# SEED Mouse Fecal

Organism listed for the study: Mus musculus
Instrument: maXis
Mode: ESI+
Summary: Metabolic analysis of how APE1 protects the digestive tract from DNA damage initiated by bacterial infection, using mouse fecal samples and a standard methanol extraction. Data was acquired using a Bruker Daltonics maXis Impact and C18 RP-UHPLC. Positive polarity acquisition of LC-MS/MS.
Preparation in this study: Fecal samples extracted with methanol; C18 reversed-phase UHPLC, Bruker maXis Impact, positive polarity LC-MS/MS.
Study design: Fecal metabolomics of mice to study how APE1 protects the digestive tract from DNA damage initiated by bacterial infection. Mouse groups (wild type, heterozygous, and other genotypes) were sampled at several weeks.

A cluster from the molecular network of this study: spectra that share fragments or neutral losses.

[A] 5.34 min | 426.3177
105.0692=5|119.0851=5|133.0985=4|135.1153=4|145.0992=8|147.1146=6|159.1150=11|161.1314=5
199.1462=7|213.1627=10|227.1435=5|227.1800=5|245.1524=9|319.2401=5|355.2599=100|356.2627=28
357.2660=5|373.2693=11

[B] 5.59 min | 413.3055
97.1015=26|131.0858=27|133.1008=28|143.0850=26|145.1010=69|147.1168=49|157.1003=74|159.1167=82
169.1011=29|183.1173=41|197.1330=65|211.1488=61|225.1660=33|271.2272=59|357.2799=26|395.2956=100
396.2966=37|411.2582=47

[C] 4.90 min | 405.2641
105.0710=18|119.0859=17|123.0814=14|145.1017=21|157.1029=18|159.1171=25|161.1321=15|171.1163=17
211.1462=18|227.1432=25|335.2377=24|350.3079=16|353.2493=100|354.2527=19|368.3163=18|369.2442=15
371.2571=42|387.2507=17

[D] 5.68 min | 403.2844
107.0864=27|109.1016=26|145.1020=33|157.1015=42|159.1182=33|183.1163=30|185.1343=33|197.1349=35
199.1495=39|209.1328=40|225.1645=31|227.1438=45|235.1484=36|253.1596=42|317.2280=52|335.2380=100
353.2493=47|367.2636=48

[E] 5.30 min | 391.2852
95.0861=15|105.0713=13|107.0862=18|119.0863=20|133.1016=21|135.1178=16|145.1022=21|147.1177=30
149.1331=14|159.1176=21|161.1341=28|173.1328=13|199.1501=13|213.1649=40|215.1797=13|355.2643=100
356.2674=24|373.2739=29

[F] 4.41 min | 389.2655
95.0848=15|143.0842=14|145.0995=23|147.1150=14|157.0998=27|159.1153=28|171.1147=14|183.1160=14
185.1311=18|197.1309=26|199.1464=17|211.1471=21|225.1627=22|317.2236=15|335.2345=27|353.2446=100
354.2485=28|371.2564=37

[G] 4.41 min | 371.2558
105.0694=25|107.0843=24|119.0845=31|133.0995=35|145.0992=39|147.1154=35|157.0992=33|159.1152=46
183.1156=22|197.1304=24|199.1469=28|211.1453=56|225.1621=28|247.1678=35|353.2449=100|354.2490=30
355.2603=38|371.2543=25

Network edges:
E - F: 2.0197 (+H2)
A - E: 35.0325 (+H5NO)
F - G: 18.0097 (+H2O)
C - F: 15.9986 (+O)
B - G: 42.0497 (+C3H6)
C - D: 1.9797 (+O -CH2)

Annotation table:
E: cholic acid, C24H40O5, [M+H-H2O]+, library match (level 2). SMILES C1CC2C3C(O)CC4CC(O)CCC4(C)C3CC(O)C2(C)C1C(C)CCC(=O)O The spectrum does not separate it from Muricholic acid (CC(CCC(=O)O)C1CCC2C3C(O)C(O)C4CC(O)CCC4(C)C3CCC12C). Class: Steroids and steroid derivatives.
F: 3alpha,6beta,7beta,12alpha-Tetrahydroxy-5beta-cholan-24-oic Acid, C24H40O6, [M+H-2H2O]+, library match (level 2). SMILES CC(CCC(=O)O)C1CCC2C3C(O)C(O)C4CC(O)CCC4(C)C3CC(O)C12C. Class: Steroids and steroid derivatives.
A: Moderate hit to cholic acid, CC(CCC(=O)O)C1CCC2C3C(O)CC4CC(O)CCC4(C)C3CC(O)C12C; C24H40O5 as [M+NH4]+. The formula is firmer than the structure. Class: Lipids and lipid-like molecules / Steroids and steroid derivatives.
G: The ion is C24H35O3+. Class: Steroids and steroid derivatives. May be an in-source fragment of F.
C: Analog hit: 3alpha,6beta,7beta,12alpha-Tetrahydroxy-5beta-cholan-24-oic Acid | CC(CCC(=O)O)C1CCC2C3C(O)C(O)C4CC(O)CCC4(C)C3CC(O)C12C | [M+H-2H2O]+ | delta +15.9949 | +O. That gives C24H37O5+. The formula is firmer than the structure.
B: Likely formula C27H44O5 ([M+H-2H2O]+, ion C27H41O3+). Class: Steroids and steroid derivatives.
D: The ion is C25H39O4+. Class: Steroids and steroid derivatives.
